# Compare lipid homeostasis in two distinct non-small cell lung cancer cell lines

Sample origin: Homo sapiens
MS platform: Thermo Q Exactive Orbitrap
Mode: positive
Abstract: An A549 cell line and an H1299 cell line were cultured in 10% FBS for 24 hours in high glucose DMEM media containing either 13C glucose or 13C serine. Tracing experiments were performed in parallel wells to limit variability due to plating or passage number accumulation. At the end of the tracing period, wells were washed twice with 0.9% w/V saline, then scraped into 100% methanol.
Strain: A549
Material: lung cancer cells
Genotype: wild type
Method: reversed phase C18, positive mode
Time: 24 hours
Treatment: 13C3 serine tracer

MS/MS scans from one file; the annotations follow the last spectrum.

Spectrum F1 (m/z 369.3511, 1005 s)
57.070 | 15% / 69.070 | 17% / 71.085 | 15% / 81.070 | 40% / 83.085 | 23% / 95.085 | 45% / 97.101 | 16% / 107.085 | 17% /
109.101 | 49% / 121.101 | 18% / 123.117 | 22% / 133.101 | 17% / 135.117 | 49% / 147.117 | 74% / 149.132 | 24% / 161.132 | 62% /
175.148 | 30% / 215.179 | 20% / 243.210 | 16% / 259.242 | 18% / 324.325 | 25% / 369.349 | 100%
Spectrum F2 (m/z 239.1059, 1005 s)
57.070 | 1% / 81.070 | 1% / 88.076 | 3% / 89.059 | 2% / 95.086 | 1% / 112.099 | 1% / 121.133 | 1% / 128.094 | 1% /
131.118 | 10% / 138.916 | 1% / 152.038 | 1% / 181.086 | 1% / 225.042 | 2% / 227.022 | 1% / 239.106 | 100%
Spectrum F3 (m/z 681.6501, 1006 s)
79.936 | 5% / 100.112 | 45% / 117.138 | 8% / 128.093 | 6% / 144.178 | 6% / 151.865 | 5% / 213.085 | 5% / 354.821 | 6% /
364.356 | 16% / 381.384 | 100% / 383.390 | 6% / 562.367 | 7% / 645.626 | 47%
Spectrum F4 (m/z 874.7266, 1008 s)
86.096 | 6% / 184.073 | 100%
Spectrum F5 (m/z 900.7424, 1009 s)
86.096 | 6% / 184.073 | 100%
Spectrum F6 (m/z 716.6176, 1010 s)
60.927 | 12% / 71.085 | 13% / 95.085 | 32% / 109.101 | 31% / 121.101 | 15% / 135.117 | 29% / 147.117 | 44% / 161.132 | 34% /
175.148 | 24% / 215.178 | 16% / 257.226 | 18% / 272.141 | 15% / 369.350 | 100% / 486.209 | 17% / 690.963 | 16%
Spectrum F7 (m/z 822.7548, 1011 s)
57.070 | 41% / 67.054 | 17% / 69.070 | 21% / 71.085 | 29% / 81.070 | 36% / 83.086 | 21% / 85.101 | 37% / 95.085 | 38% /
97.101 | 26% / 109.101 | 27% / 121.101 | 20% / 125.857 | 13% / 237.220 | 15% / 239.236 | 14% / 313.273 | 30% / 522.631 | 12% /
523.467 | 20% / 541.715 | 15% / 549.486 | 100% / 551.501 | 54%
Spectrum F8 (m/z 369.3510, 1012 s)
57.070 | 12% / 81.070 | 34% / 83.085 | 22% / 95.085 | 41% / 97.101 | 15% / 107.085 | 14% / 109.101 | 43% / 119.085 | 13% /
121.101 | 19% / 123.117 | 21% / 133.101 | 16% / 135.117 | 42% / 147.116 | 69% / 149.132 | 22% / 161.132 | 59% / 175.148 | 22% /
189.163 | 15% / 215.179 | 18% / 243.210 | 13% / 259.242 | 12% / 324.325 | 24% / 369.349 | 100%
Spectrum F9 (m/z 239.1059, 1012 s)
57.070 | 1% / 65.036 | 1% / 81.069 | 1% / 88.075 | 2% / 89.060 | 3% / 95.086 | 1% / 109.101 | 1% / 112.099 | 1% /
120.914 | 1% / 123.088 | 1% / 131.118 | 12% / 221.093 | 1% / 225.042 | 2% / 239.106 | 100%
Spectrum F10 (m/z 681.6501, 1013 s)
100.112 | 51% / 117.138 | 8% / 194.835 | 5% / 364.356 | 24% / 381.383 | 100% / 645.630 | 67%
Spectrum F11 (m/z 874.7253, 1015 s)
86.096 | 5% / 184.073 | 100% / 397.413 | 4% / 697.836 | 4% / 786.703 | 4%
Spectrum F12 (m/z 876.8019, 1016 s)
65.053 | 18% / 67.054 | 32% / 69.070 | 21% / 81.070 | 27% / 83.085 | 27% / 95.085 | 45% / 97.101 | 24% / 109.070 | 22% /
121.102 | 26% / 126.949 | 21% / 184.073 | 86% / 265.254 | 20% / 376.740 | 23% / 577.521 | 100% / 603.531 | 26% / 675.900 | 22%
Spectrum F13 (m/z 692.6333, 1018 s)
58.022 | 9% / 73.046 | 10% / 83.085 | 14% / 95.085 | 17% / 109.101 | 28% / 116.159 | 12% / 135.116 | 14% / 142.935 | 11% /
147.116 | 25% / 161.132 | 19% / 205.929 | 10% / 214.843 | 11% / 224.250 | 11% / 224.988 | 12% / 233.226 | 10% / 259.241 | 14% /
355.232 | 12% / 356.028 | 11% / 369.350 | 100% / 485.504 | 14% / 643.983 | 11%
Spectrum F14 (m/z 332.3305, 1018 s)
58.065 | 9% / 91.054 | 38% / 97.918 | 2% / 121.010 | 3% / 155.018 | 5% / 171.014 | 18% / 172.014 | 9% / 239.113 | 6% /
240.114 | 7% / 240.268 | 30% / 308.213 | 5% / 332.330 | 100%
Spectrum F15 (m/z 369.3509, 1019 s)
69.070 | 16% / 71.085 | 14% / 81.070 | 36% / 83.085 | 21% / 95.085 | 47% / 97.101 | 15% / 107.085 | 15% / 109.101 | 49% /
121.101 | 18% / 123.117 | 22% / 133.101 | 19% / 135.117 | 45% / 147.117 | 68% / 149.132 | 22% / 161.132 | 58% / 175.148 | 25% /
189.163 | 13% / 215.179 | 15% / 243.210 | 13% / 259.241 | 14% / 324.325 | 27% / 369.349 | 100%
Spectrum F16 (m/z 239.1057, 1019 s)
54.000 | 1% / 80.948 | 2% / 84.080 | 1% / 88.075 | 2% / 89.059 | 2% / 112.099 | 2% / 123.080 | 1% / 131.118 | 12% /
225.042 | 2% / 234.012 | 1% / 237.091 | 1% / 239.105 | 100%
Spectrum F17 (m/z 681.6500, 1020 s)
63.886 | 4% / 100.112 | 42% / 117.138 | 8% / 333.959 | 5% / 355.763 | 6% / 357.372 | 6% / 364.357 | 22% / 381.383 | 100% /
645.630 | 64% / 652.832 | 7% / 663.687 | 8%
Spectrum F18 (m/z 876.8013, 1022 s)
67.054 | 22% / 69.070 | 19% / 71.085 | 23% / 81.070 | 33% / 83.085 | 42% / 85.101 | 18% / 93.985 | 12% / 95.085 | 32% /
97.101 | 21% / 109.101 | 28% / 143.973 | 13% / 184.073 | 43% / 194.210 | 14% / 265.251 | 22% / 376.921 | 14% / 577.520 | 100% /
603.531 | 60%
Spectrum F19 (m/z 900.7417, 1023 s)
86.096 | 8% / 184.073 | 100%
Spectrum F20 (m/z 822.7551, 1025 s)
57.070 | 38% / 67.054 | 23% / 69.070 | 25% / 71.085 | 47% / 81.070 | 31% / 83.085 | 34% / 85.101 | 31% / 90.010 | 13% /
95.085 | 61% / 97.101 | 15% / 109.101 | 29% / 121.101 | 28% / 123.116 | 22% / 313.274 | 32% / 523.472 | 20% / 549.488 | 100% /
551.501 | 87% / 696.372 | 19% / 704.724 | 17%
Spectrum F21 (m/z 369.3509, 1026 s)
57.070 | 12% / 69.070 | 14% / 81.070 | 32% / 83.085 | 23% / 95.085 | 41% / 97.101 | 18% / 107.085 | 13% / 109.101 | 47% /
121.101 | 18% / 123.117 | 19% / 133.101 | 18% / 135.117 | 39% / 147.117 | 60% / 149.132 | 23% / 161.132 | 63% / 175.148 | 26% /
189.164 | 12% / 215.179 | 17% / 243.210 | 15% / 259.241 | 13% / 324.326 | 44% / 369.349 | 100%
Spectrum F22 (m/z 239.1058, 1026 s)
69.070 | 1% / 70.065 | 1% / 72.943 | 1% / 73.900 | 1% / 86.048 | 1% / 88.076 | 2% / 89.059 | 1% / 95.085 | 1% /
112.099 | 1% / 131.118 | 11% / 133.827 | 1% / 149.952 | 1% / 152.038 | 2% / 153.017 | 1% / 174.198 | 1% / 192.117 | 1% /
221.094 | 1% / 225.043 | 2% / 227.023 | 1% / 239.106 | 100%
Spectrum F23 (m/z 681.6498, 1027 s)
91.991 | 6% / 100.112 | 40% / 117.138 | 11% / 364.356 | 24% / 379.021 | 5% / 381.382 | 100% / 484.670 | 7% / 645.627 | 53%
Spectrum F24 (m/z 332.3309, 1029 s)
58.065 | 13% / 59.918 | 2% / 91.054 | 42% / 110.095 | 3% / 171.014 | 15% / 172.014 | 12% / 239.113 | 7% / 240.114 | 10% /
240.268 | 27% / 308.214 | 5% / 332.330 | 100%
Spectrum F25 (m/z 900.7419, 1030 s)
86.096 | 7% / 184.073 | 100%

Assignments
F1 (369.3511): Ion formula C27H45+; adduct and structure open. Class: Steroids and steroid derivatives. Estimated probability 1.00.
Assigned peaks: 369.349 precursor | 259.242 C19H31+ | 243.210 C18H27+ | 215.179 C16H23+ | 175.148 C13H19+ | 161.132 C12H17+ | 149.132 C11H17+ | 147.117 C11H15+ | 135.117 C10H15+ | 133.101 C10H13+ | 123.117 C9H15+ | 121.101 C9H13+ | 109.101 C8H13+ | 107.085 C8H11+ | 97.101 C7H13+ | 95.085 C7H11+ | 83.085 C6H11+ | 81.070 C6H9+ | 71.085 C5H11+ | 69.070 C5H9+ | 57.070 C4H9+
F2 (239.1059): Best structure, with high confidence: 4-(2-Hydroxyethyl)-1-piperazineethanesulfonic acid, O=S(=O)(O)CCN1CCN(CCO)CC1 (C8H18N2O4S, [M+H]+). Class: Diazinanes. Estimated probability 0.95.
Candidates for C8H18N2O4S [M+H]+, with the chance of each: 4-(2-Hydroxyethyl)-1-piperazineethanesulfonic acid, O=S(=O)(O)CCN1CCN(CCO)CC1 (95%) | other (5%)
Assigned peaks: 239.106 precursor | 152.038 C4H10NO3S+ | 131.118 C6H15N2O+ from *N1CCN(CCO)CC1 | 95.086 C7H11+ | 89.059 C4H9O2+ | 88.076 C4H10NO+ | 81.070 C6H9+ | 57.070 C4H9+
F3 (681.6501): C42H85N2O4+; most likely C42H84N2O4 as [M+H]+. No structure assigned. Class: Fatty Acyls.
Candidates for C42H84N2O4 [M+H]+, with the chance of each: CCCCCCC(O)CCCCCCCCCCC(=O)NCCCCCCNC(=O)CCCCCCCCCCC(O)CCCCCC (30%) | other (70%)
Assigned peaks: 645.626 C42H81N2O2+ | 381.384 C24H49N2O+ | 364.356 C24H46NO+ | 117.138 C6H17N2+ | 100.112 C6H14N+
F4 (874.7266): Level 3: PC 42:0 | C50H100NO8P | [M+H]+. Only the total of carbons and double bonds is known.
Assigned peaks: 184.073 C5H15NO4P+ | 86.096 C5H12N+
F5 (900.7424): PC 44:1, C52H102NO8P, [M+H]+; phosphatidylcholine by its class-specific fragments. Sum composition; the individual chains are not resolved.
Assigned peaks: 184.073 C5H15NO4P+ | 86.096 C5H12N+
F6 (716.6176): Ion formula probably C45H82NO5+.
Assigned peaks: 369.350 C27H45+ | 272.141 C17H20O3+• | 257.226 C19H29+ | 215.178 C16H23+ | 175.148 C13H19+ | 161.132 C12H17+ | 147.117 C11H15+ | 135.117 C10H15+ | 121.101 C9H13+ | 109.101 C8H13+ | 95.085 C7H11+ | 71.085 C5H11+
F7 (822.7548): [M+NH4]+ of TG 48:1, C51H96O6 (rule-based lipid annotation).
Assigned peaks: 551.501 C35H67O4+ | 549.486 C35H65O4+ | 313.273 C19H37O3+ | 239.236 C16H31O+ | 237.220 C16H29O+ | 121.101 C9H13+ | 109.101 C8H13+ | 97.101 C7H13+ | 95.085 C7H11+ | 85.101 C6H13+ | 83.086 C6H11+ | 81.070 C6H9+ | 71.085 C5H11+ | 69.070 C5H9+ | 67.054 C5H7+ | 57.070 C4H9+
F8 (369.3510): Ion formula C27H45+; adduct and structure open. May be an in-source fragment.
Assigned peaks: 369.349 precursor | 259.242 C19H31+ | 243.210 C18H27+ | 215.179 C16H23+ | 189.163 C14H21+ | 175.148 C13H19+ | 161.132 C12H17+ | 149.132 C11H17+ | 147.116 C11H15+ | 135.117 C10H15+ | 133.101 C10H13+ | 123.117 C9H15+ | 121.101 C9H13+ | 119.085 C9H11+ | 109.101 C8H13+ | 107.085 C8H11+ | 97.101 C7H13+ | 95.085 C7H11+ | 83.085 C6H11+ | 81.070 C6H9+ | 57.070 C4H9+
F9 (239.1059): Best structure, with high confidence: 4-(2-Hydroxyethyl)-1-piperazineethanesulfonic acid, O=S(=O)(O)CCN1CCN(CCO)CC1 (C8H18N2O4S, [M+H]+). Class: Diazinanes. Estimated probability 0.95.
Candidates for C8H18N2O4S [M+H]+, with the chance of each: 4-(2-Hydroxyethyl)-1-piperazineethanesulfonic acid, O=S(=O)(O)CCN1CCN(CCO)CC1 (95%) | other (5%)
Assigned peaks: 239.106 precursor | 131.118 C6H15N2O+ from *N1CCN(CCO)CC1 | 109.101 C8H13+ | 95.086 C7H11+ | 89.060 C4H9O2+ | 88.075 C4H10NO+ | 81.069 C6H9+ | 57.070 C4H9+
F10 (681.6501): C42H85N2O4+; most likely C42H84N2O4 as [M+H]+. No structure assigned. Class: Fatty Acyls. Estimated probability 0.99.
Candidates for C42H84N2O4 [M+H]+, with the chance of each: CCCCCCC(O)CCCCCCCCCCC(=O)NCCCCCCNC(=O)CCCCCCCCCCC(O)CCCCCC (30%) | other (70%)
Assigned peaks: 645.630 C42H81N2O2+ | 381.383 C24H49N2O+ | 364.356 C24H46NO+ | 117.138 C6H17N2+ | 100.112 C6H14N+
F11 (874.7253): phosphatidylcholine; PC 42:0; C50H100NO8P; [M+H]+.
Assigned peaks: 184.073 C5H15NO4P+ | 86.096 C5H12N+
F12 (876.8019): triacylglycerol; TG 52:2; C55H102O6; [M+NH4]+. Sum composition; the individual chains are not resolved.
Assigned peaks: 121.102 C9H13+ | 97.101 C7H13+ | 95.085 C7H11+ | 83.085 C6H11+ | 81.070 C6H9+ | 69.070 C5H9+ | 67.054 C5H7+
F13 (692.6333): CE 20:3, C47H78O2, [M+NH4]+; cholesteryl ester by its class-specific fragments.
Assigned peaks: 369.350 C27H45+ | 259.241 C19H31+ | 233.226 C17H29+ | 161.132 C12H17+ | 147.116 C11H15+ | 135.116 C10H15+ | 109.101 C8H13+ | 95.085 C7H11+ | 83.085 C6H11+
F14 (332.3305): Benzyl-dimethyl-tetradecylammonium, CCCCCCCCCCCCCC[N+](C)(C)Cc1ccccc1 or a close isomer (C23H42N, [M]+). Class: Benzene and substituted derivatives.
Candidates for C23H42N [M]+, with the chance of each: Benzyl-dimethyl-tetradecylammonium, CCCCCCCCCCCCCC[N+](C)(C)Cc1ccccc1 (48%) | other (52%)
Assigned peaks: 332.330 precursor | 240.268 C16H34N+ | 91.054 C7H7+ | 58.065 C3H8N+
F15 (369.3509): Ion formula C27H45+; adduct and structure open. Class: Steroids and steroid derivatives. May be an in-source fragment.
Assigned peaks: 369.349 precursor | 259.241 C19H31+ | 243.210 C18H27+ | 215.179 C16H23+ | 189.163 C14H21+ | 175.148 C13H19+ | 161.132 C12H17+ | 149.132 C11H17+ | 147.117 C11H15+ | 135.117 C10H15+ | 133.101 C10H13+ | 123.117 C9H15+ | 121.101 C9H13+ | 109.101 C8H13+ | 107.085 C8H11+ | 97.101 C7H13+ | 95.085 C7H11+ | 83.085 C6H11+ | 81.070 C6H9+ | 71.085 C5H11+ | 69.070 C5H9+
F16 (239.1057): Best structure, with high confidence: 4-(2-Hydroxyethyl)-1-piperazineethanesulfonic acid, O=S(=O)(O)CCN1CCN(CCO)CC1 (C8H18N2O4S, [M+H]+). Class: Diazinanes. Estimated probability 0.96.
Candidates for C8H18N2O4S [M+H]+, with the chance of each: 4-(2-Hydroxyethyl)-1-piperazineethanesulfonic acid, O=S(=O)(O)CCN1CCN(CCO)CC1 (96%) | other (4%)
Assigned peaks: 239.105 precursor | 131.118 C6H15N2O+ from *N1CCN(CCO)CC1 | 123.080 C8H11O+ | 89.059 C4H9O2+ | 88.075 C4H10NO+ | 84.080 C5H10N+
F17 (681.6500): C42H85N2O4+; most likely C42H84N2O4 as [M+H]+. No structure assigned. Estimated probability 0.98.
Candidates for C42H84N2O4 [M+H]+, with the chance of each: CCCCCCC(O)CCCCCCCCCCC(=O)NCCCCCCNC(=O)CCCCCCCCCCC(O)CCCCCC (30%) | other (70%)
Assigned peaks: 645.630 C42H81N2O2+ | 381.383 C24H49N2O+ | 364.357 C24H46NO+ | 357.372 C23H49O2+ | 117.138 C6H17N2+ | 100.112 C6H14N+
F18 (876.8013): triacylglycerol; TG 52:2; C55H102O6; [M+NH4]+.
Assigned peaks: 603.531 C39H71O4+ | 577.520 C37H69O4+ | 265.251 C18H33O+ | 109.101 C8H13+ | 97.101 C7H13+ | 95.085 C7H11+ | 85.101 C6H13+ | 83.085 C6H11+ | 81.070 C6H9+ | 71.085 C5H11+ | 69.070 C5H9+ | 67.054 C5H7+
F19 (900.7417): Lipid: PC 44:1 (C52H102NO8P, [M+H]+).
Assigned peaks: 184.073 C5H15NO4P+ | 86.096 C5H12N+
F20 (822.7551): Lipid: TG 48:1 (C51H96O6, [M+NH4]+). Sum composition; the individual chains are not resolved.
Assigned peaks: 704.724 C47H94NO2+ | 551.501 C35H67O4+ | 549.488 C35H65O4+ | 523.472 C33H63O4+ | 313.274 C19H37O3+ | 123.116 C9H15+ | 121.101 C9H13+ | 109.101 C8H13+ | 97.101 C7H13+ | 95.085 C7H11+ | 85.101 C6H13+ | 83.085 C6H11+ | 81.070 C6H9+ | 71.085 C5H11+ | 69.070 C5H9+ | 67.054 C5H7+ | 57.070 C4H9+
F21 (369.3509): Ion formula C27H45+; adduct and structure open. Class: Steroids and steroid derivatives. Estimated probability 1.00.
Assigned peaks: 369.349 precursor | 259.241 C19H31+ | 243.210 C18H27+ | 215.179 C16H23+ | 189.164 C14H21+ | 175.148 C13H19+ | 161.132 C12H17+ | 149.132 C11H17+ | 147.117 C11H15+ | 135.117 C10H15+ | 133.101 C10H13+ | 123.117 C9H15+ | 121.101 C9H13+ | 109.101 C8H13+ | 107.085 C8H11+ | 97.101 C7H13+ | 95.085 C7H11+ | 83.085 C6H11+ | 81.070 C6H9+ | 69.070 C5H9+ | 57.070 C4H9+
F22 (239.1058): Best structure, with high confidence: 4-(2-Hydroxyethyl)-1-piperazineethanesulfonic acid, O=S(=O)(O)CCN1CCN(CCO)CC1 (C8H18N2O4S, [M+H]+).
Candidates for C8H18N2O4S [M+H]+, with the chance of each: 4-(2-Hydroxyethyl)-1-piperazineethanesulfonic acid, O=S(=O)(O)CCN1CCN(CCO)CC1 (94%) | other (6%)
Assigned peaks: 239.106 precursor | 221.094 C8H17N2O3S+ | 152.038 C4H10NO3S+ | 131.118 C6H15N2O+ from *N1CCN(CCO)CC1 | 95.085 C7H11+ | 89.059 C4H9O2+ | 88.076 C4H10NO+ | 70.065 C4H8N+ | 69.070 C5H9+
F23 (681.6498): C42H85N2O4+; most likely C42H84N2O4 as [M+H]+. No structure assigned. Class: Fatty Acyls. Estimated probability 0.99.
Candidates for C42H84N2O4 [M+H]+, with the chance of each: CCCCCCC(O)CCCCCCCCCCC(=O)NCCCCCCNC(=O)CCCCCCCCCCC(O)CCCCCC (30%) | other (70%)
Assigned peaks: 645.627 C42H81N2O2+ | 381.382 C24H49N2O+ | 364.356 C24H46NO+ | 117.138 C6H17N2+ | 100.112 C6H14N+
F24 (332.3309): Benzyl-dimethyl-tetradecylammonium, CCCCCCCCCCCCCC[N+](C)(C)Cc1ccccc1 or a close isomer (C23H42N, [M]+). Class: Benzene and substituted derivatives.
Candidates for C23H42N [M]+, with the chance of each: Benzyl-dimethyl-tetradecylammonium, CCCCCCCCCCCCCC[N+](C)(C)Cc1ccccc1 (48%) | other (52%)
Assigned peaks: 332.330 precursor | 240.268 C16H34N+ | 91.054 C7H7+ | 58.065 C3H8N+
F25 (900.7419): PC 44:1, C52H102NO8P, [M+H]+; phosphatidylcholine by its class-specific fragments. Only the total of carbons and double bonds is known.
Assigned peaks: 184.073 C5H15NO4P+ | 86.096 C5H12N+
